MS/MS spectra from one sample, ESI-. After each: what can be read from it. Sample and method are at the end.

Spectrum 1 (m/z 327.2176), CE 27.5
**major [> 50 %]** 327.2175 [precursor]
**moderate [10–50 %]** 211.1339 [C12H19O3-]; 229.1444 [C12H21O4-]
**minor [≤ 10 %]** 57.0343; 69.0345; 83.0503; 85.0295 [C4H5O2-]; 97.0659 [C6H9O-]; 127.1127 [C8H15O-]; 165.1279; 167.1443 [C11H19O-]; 171.1025 [C9H15O3-]; 183.1391 [C11H19O2-]; 185.1178; 193.1235 [C12H17O2-]; 209.1181 [C12H17O3-]; 212.1374; 221.1177; 229.1232; 239.1289 [C13H19O4-]; 291.1973 [C18H27O3-]; 309.2070
Assignment: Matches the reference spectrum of FA 18:2;O3: C18H32O5, ion [M-H]-. The places of the oxygens and of any double bond are not determined. Class: fatty acid. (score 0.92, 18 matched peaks).

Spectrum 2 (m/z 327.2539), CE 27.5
**major [> 50 %]** 253.2172 [C16H29O2-]
**moderate [10–50 %]** 235.2065 [C16H27O-]; 254.2209
**minor [≤ 10 %]** 59.0137 [C2H3O2-]; 61.9883; 70.9582; 83.0503 [C5H7O-]; 89.0242; 91.0402 [C3H7O3-]; 121.0293; 184.0155; 185.0068; 236.2083; 271.8690
Assignment: Ion formula C19H35O4-; adduct and structure open. Class: Glycerolipids. (p = 1.00).

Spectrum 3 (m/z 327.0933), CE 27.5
**major [> 50 %]** 75.0088 [C2H3O3-]; 327.0934 [precursor]
**moderate [10–50 %]** 59.0138 [C2H3O2-]; 71.0138 [C3H3O2-]; 89.0244 [C3H5O3-]; 129.0194 [C5H5O4-]
**minor [≤ 10 %]** 55.0189 [C3H3O-]; 78.9591; 85.0294 [C4H5O2-]; 87.0088 [C3H3O3-]; 101.0244 [C4H5O3-]; 111.0093 [C5H3O3-]; 113.0247 [C5H5O3-]; 119.0350 [C4H7O4-]; 147.0302 [C5H7O5-]; 154.9158; 185.0419; 191.0196; 219.9899; 254.0442; 281.2646; 309.0828
Assignment: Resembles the [M-H]- spectrum of Lactobionic acid (O=C(O)C(O)C(O)C(OC1OC(CO)C(O)C(O)C1O)C(O)CO, m/z 357.1038); the precursor differs by -CH2O. Ion C11H19O11-, neutral C11H20O11. The link is tentative. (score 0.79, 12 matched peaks).

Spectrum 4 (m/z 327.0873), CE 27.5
**major [> 50 %]** 119.0502 [C8H7O-]; 327.0866 [precursor]
**moderate [10–50 %]** 93.0346 [C6H5O-]; 143.0503 [C10H7O-]; 163.0401 [C9H7O3-]; 283.0976 [C17H15O4-]
**minor [≤ 10 %]** 71.0324; 96.9930 [C4HO3-]; 120.0532; 131.0505 [C9H7O-]; 133.0295 [C8H5O2-]; 145.0656 [C10H9O-]; 164.0433; 211.0767 [C14H11O2-]; 235.0757; 237.0918 [C16H13O2-]; 239.1072; 265.0873 [C17H13O3-]; 284.0329; 284.1014; 299.0551; 309.0758
Assignment: Ion formula C18H15O6-; adduct and structure open. (p = 1.00).

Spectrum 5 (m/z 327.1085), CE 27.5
**major [> 50 %]** 165.0556 [C9H9O3-]
**moderate [10–50 %]** 59.0138 [C2H3O2-]; 85.0296 [C4H5O2-]; 123.0453 [C7H7O2-]
**minor [≤ 10 %]** 57.0345 [C3H5O-]; 71.0138 [C3H3O2-]; 83.0140 [C4H3O2-]; 87.0085; 93.0345; 101.0244 [C4H5O3-]; 105.0193; 111.0088; 121.0297; 121.0660 [C8H9O-]; 125.0247 [C6H5O3-]; 129.0194; 135.0450; 161.0454; 166.0592; 205.0357; 209.0301; 327.1086 [precursor]
Assignment: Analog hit: 2-(hydroxymethyl)-6-(3-hydroxy-5-methylphenoxy)oxane-3,4,5-triol | Cc1cc(O)cc(OC2OC(CO)C(O)C(O)C2O)c1 | [M-H]- | delta +42.0106 | +C2H2O. Ion C15H19O8-, neutral C15H20O8. Likely change: an acetyl group added. The formula is firmer than the structure. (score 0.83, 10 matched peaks).

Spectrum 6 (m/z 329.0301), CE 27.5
**major [> 50 %]** 286.0118; 314.0064; 329.0296 [precursor]
**moderate [10–50 %]** 170.0373 [C11H6O2-•]; 172.0167; 174.0321 [C10H6O3-•]; 202.0272 [C11H6O4-•]; 214.0271; 230.0218; 242.0217; 258.0168; 271.0247; 299.0194; 313.0354; 314.0430
**minor [≤ 10 %]** 186.0322; 199.1341; 201.0191; 206.0216; 213.0195; 229.0143; 257.0093
Assignment: C16H9O8-; most likely C16H10O8 as [M-H]-. No structure assigned. (p = 0.98).

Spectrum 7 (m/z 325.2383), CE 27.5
**major [> 50 %]** 325.2381 [precursor]
**moderate [10–50 %]** 139.1128 [C9H15O-]; 151.1127 [C10H15O-]; 171.1026 [C9H15O3-]; 275.2012; 307.2277 [C19H31O3-]
**minor [≤ 10 %]** 57.0343 [C3H5O-]; 59.0137 [C2H3O2-]; 61.9883; 121.1025 [C9H13-]; 123.0814 [C8H11O-]; 125.0969 [C8H13O-]; 137.0968 [C9H13O-]; 155.1081 [C9H15O2-]; 172.1058; 177.1279; 183.0116; 183.1026 [C10H15O3-]; 197.0278; 293.2119; 294.2135; 308.2307
Assignment: C19H33O4-; most likely C19H34O4 as [M-H]-. No structure assigned. Class: Fatty Acyls. (p = 0.98).

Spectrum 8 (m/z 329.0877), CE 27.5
**major [> 50 %]** 59.0138 [C2H3O2-]; 167.0349 [C8H7O4-]; 329.0877 [precursor]
**moderate [10–50 %]** 71.0138 [C3H3O2-]; 89.0244 [C3H5O3-]; 101.0244 [C4H5O3-]; 113.0245 [C5H5O3-]; 119.0351 [C4H7O4-]; 123.0454 [C7H7O2-]; 181.0507 [C9H9O4-]; 209.0455 [C10H9O5-]
**minor [≤ 10 %]** 85.0295 [C4H5O2-]; 95.0137 [C5H3O2-]; 108.0217; 123.0087; 151.0036; 152.0113 [C7H4O4-•]; 166.0266; 194.0217; 210.0484; 239.0550; 269.0672 [C12H13O7-]
Assignment: Ion formula C14H17O9-; adduct and structure open. (p = 1.00).

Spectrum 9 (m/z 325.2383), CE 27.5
**major [> 50 %]** 325.2382 [precursor]
**moderate [10–50 %]** 151.1129 [C10H15O-]; 171.1025 [C9H15O3-]; 183.0121; 183.1022 [C10H15O3-]; 197.0277; 275.2023 [C18H27O2-]; 307.2276 [C19H31O3-]
**minor [≤ 10 %]** 59.0137 [C2H3O2-]; 61.9883; 121.1027 [C9H13-]; 123.0814 [C8H11O-]; 139.1130 [C9H15O-]; 177.1284 [C12H17O-]; 225.9942; 293.2126 [C18H29O3-]
Assignment: Ion formula C19H33O4-; adduct and structure open. Class: Fatty Acyls. (p = 1.00).

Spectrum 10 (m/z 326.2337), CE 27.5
**major [> 50 %]** 59.0138 [C2H3O2-]
**minor [≤ 10 %]** 60.0172; 61.9882; 188.0711; 266.2122; 269.0080; 313.7680
Assignment: Ion formula C18H32NO4-; adduct and structure open. (p = 0.99).

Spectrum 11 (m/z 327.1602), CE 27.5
**major [> 50 %]** 133.0296 [C8H5O2-]; 327.1600 [precursor]
**moderate [10–50 %]** 134.0379 [C8H6O2-•]; 136.0166 [C7H4O3-•]; 177.0192 [C9H5O4-]; 192.0428 [C10H8O4-•]; 193.0504 [C10H9O4-]; 312.1366 [C19H20O4-•]
**minor [≤ 10 %]** 95.0505; 105.0346 [C7H5O-]; 119.0503 [C8H7O-]; 121.0296; 132.0221; 137.0245 [C7H5O3-]; 147.0452 [C9H7O2-]; 151.0396; 153.0557 [C8H9O3-]; 160.0168; 175.0402; 178.0257; 268.1462; 313.1401
Assignment: C20H23O4-; most likely C20H24O4 as [M-H]-. No structure assigned. (p = 0.98).
Structure candidates for C20H24O4 [M-H]-, most likely first: COc1cc(C=CC(=O)OCC=C(C)C=CC=C(C)C)ccc1O (in silico), p=0.16; something else, p=0.84

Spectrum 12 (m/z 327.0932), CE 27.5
**major [> 50 %]** 75.0087 [C2H3O3-]; 327.0934 [precursor]
**moderate [10–50 %]** 55.0187 [C3H3O-]; 59.0138 [C2H3O2-]; 71.0138 [C3H3O2-]; 78.9592; 87.0089 [C3H3O3-]; 89.0244 [C3H5O3-]; 129.0194 [C5H5O4-]
**minor [≤ 10 %]** 85.0296 [C4H5O2-]; 101.0246 [C4H5O3-]; 104.0353; 112.8965; 113.0246 [C5H5O3-]; 119.0349 [C4H7O4-]; 147.0301 [C5H7O5-]; 163.0514; 179.0562 [C6H11O6-]; 191.0564; 208.0386; 228.9746; 254.0437
Assignment: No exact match. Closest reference: Lactobionic acid, O=C(O)C(O)C(O)C(OC1OC(CO)C(O)C(O)C1O)C(O)CO ([M-H]- 357.1038), shifted by -30.0106 (-CH2O). So [M-H]- of C11H20O11. The scaffold is a hypothesis. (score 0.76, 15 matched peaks).

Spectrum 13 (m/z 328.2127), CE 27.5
**major [> 50 %]** 102.0561 [C4H8NO2-]; 128.0354 [C5H6NO3-]; 199.1704 [C12H23O2-]; 328.2129 [precursor]
**moderate [10–50 %]** 146.0458 [C5H8NO4-]; 240.2333 [C15H30NO-]; 284.2235 [C16H30NO3-]; 310.2026 [C17H28NO4-]
**minor [≤ 10 %]** 59.0138 [C2H3O2-]; 61.9882; 84.0455 [C4H6NO-]; 100.0406; 103.0594; 115.9206; 129.0386; 181.1601; 198.1854; 200.1738; 238.2168; 266.2127; 311.2058; 314.0432
Assignment: Ion formula C17H30NO5-; adduct and structure open. Class: Carboxylic acids and derivatives. (p = 1.00).

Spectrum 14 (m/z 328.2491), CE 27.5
**major [> 50 %]** 59.0138 [C2H3O2-]
**minor [≤ 10 %]** 61.9882; 78.9590; 83.0505; 152.9958; 268.2287; 277.2173; 314.0447
Assignment: Formula only (level 4): C18H35NO4, [M-H]-.

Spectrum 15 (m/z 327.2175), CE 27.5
**major [> 50 %]** 137.0973 [C9H13O-]; 171.1029 [C9H15O3-]
**moderate [10–50 %]** 59.0137 [C2H3O2-]; 71.0886; 80.0267 [C5H4O-•]; 83.0504 [C5H7O-]; 84.0215; 97.0660 [C6H9O-]; 155.1078 [C9H15O2-]; 193.1233 [C12H17O2-]; 291.1966 [C18H27O3-]
**minor [≤ 10 %]** 61.9883; 71.0137 [C3H3O2-]; 85.0296 [C4H5O2-]; 121.0293 [C7H5O2-]; 125.0969 [C8H13O-]; 127.1130 [C8H15O-]; 129.0559 [C6H9O3-]; 153.0920 [C9H13O2-]; 167.1078 [C10H15O2-]; 247.2066 [C17H27O-]; 327.2131
Assignment: Ion formula C18H31O5-; adduct and structure open. Class: Fatty Acyls. (p = 1.00).

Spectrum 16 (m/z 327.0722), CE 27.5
**major [> 50 %]** 125.0246 [C6H5O3-]; 205.0353 [C7H9O7-]
**moderate [10–50 %]** 72.9931 [C2HO3-]; 81.0346 [C5H5O-]; 99.0088 [C4H3O3-]; 143.0350 [C6H7O4-]
**minor [≤ 10 %]** 55.0188; 59.0138 [C2H3O2-]; 69.0346; 71.0138 [C3H3O2-]; 75.0088 [C2H3O3-]; 85.0296 [C4H5O2-]; 89.0244; 93.0345 [C6H5O-]; 101.0242; 113.0245; 117.0192; 121.0294 [C7H5O2-]; 126.0278; 161.0456 [C6H9O5-]; 165.0404; 206.0384
Assignment: C14H15O9-; most likely C14H16O9 as [M-H]-. No structure assigned. (p = 1.00).

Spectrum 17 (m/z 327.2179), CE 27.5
**major [> 50 %]** 327.2177 [precursor]
**moderate [10–50 %]** 85.0295 [C4H5O2-]; 171.1027 [C9H15O3-]; 211.1340 [C12H19O3-]
**minor [≤ 10 %]** 57.0345 [C3H5O-]; 59.0137; 61.9883; 69.0346; 97.0297 [C5H5O2-]; 97.0660 [C6H9O-]; 127.1127 [C8H15O-]; 137.0973; 172.1065; 183.1388 [C11H19O2-]; 193.1223; 201.1129; 209.1180 [C12H17O3-]; 221.1181; 229.1444 [C12H21O4-]; 270.0169; 291.1965 [C18H27O3-]; 313.0365
Assignment: Tentative: FA 18:2;O3 (C18H32O5, [M-H]-). Class: fatty acid. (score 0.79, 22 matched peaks).

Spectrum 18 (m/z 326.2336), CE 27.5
**major [> 50 %]** 59.0138 [C2H3O2-]
**minor [≤ 10 %]** 266.2134
Assignment: Ion formula C18H32NO4-; adduct and structure open. (p = 0.99).

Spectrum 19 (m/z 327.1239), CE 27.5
**major [> 50 %]** 327.1236 [precursor]
**moderate [10–50 %]** 174.0322 [C10H6O3-•]; 206.0221 [C10H6O5-•]; 269.0098; 283.1339 [C18H19O3-]
**minor [≤ 10 %]** 59.0137 [C2H3O2-]; 87.0450 [C4H7O2-]; 99.0453 [C5H7O2-]; 111.0088 [C5H3O3-]; 133.0294 [C8H5O2-]; 145.0295 [C9H5O2-]; 173.0457 [C7H9O5-]; 175.0397 [C10H7O3-]; 213.0187; 215.0710 [C13H11O3-]; 270.0149; 273.1853; 284.0316; 284.1364; 299.0558; 309.1135 [C19H17O4-]; 313.0353
Assignment: C19H19O5-; most likely C19H20O5 as [M-H]-. No structure assigned. (p = 0.84).

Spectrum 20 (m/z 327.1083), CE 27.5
**major [> 50 %]** 123.0452 [C7H7O2-]
**moderate [10–50 %]** 125.0245 [C6H5O3-]; 205.0352 [C7H9O7-]
**minor [≤ 10 %]** 59.0137; 71.0138; 72.9930; 79.0553 [C6H7-]; 81.0346 [C5H5O-]; 85.0294 [C4H5O2-]; 99.0089; 111.0087; 121.0295; 124.0486; 129.0192; 143.0349; 161.0457
Assignment: C15H19O8-; most likely C15H20O8 as [M-H]-. No structure assigned. Class: Organooxygen compounds. (p = 0.94).
Structure candidates for C15H20O8 [M-H]-, most likely first: CC(=O)OCC1OC(Oc2cc(C)cc(O)c2)C(O)C(O)C1O (in silico), p=0.13; something else, p=0.87

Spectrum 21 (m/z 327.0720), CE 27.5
**major [> 50 %]** 85.0295 [C4H5O2-]
**moderate [10–50 %]** 57.0345 [C3H5O-]; 111.0088 [C5H3O3-]; 121.0295 [C7H5O2-]; 125.0246 [C6H5O3-]; 129.0194 [C5H5O4-]; 205.0351 [C7H9O7-]
**minor [≤ 10 %]** 55.0187 [C3H3O-]; 59.0137; 71.0138 [C3H3O2-]; 72.9932 [C2HO3-]; 73.0293 [C3H5O2-]; 75.0087; 81.0347 [C5H5O-]; 83.0138 [C4H3O2-]; 86.0329; 87.0087; 99.0089 [C4H3O3-]; 101.0243 [C4H5O3-]; 143.0348; 149.0241 [C8H5O3-]; 161.0447
Assignment: Ion formula C14H15O9-; adduct and structure open. (p = 0.99).

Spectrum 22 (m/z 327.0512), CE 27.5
**major [> 50 %]** 269.0092; 284.0327 [C15H8O6-•]; 299.0560 [C16H11O6-]
**moderate [10–50 %]** 169.0299; 197.0245; 213.0192; 241.0147
**minor [≤ 10 %]** 59.0138; 61.9883; 129.0346; 141.0342; 145.0296; 153.0345; 173.0244; 201.1129; 213.1136; 225.0192; 256.0379; 270.0125; 285.0352; 300.0592; 327.0533 [precursor]
Assignment: C17H11O7-; most likely C17H12O7 as [M-H]-. No structure assigned. (p = 0.99).

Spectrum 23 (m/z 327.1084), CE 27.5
**major [> 50 %]** 123.0453 [C7H7O2-]
**moderate [10–50 %]** 125.0245 [C6H5O3-]; 205.0353 [C7H9O7-]
**minor [≤ 10 %]** 59.0137; 71.0138; 72.9931; 79.0553 [C6H7-]; 81.0346 [C5H5O-]; 85.0295 [C4H5O2-]; 96.9601; 99.0087; 104.0354; 113.0246; 121.0298; 124.0486; 129.0194; 143.0351; 161.0457
Assignment: C15H19O8-; most likely C15H20O8 as [M-H]-. No structure assigned. Class: Organooxygen compounds. (p = 0.93).
Structure candidates for C15H20O8 [M-H]-, most likely first: CC(=O)OCC1OC(Oc2cc(C)cc(O)c2)C(O)C(O)C1O (in silico), p=0.13; something else, p=0.87

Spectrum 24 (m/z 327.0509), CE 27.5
**major [> 50 %]** 269.0091; 284.0325 [C15H8O6-•]; 299.0559 [C16H11O6-]
**moderate [10–50 %]** 169.0296; 197.0246; 213.0192; 241.0137; 285.0353
**minor [≤ 10 %]** 59.0138; 141.0345; 153.0343; 171.1024; 173.0242; 181.0290; 183.0129; 201.1133; 213.1134; 225.0196; 267.9999; 270.0131; 300.0592; 327.0514 [precursor]
Assignment: C17H11O7-; most likely C17H12O7 as [M-H]-. No structure assigned. (p = 0.99).

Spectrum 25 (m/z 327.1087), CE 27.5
**major [> 50 %]** 165.0557 [C9H9O3-]
**moderate [10–50 %]** 59.0138 [C2H3O2-]; 85.0296 [C4H5O2-]
**minor [≤ 10 %]** 57.0346 [C3H5O-]; 71.0138 [C3H3O2-]; 73.0294 [C3H5O2-]; 81.0345 [C5H5O-]; 83.0139 [C4H3O2-]; 87.0088; 93.0346; 101.0244 [C4H5O3-]; 105.0194; 111.0089; 121.0295; 121.0660 [C8H9O-]; 123.0454 [C7H7O2-]; 129.0196; 135.0453; 166.0592; 205.0350; 209.0303; 327.1080 [precursor]
Assignment: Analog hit: 2-(hydroxymethyl)-6-(3-hydroxy-5-methylphenoxy)oxane-3,4,5-triol | Cc1cc(O)cc(OC2OC(CO)C(O)C(O)C2O)c1 | [M-H]- | delta +42.0106 | +C2H2O. Formula C15H20O8, [M-H]-. Reads as an acetyl group added. The scaffold is a hypothesis. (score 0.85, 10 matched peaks).

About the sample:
Organism listed for the study: Zanthoxylum armatum
Mass spectrometer: Q Exactive
Title: Reference metabolome of Zanthoxylum armatum, several tissues, redundant spectra removed
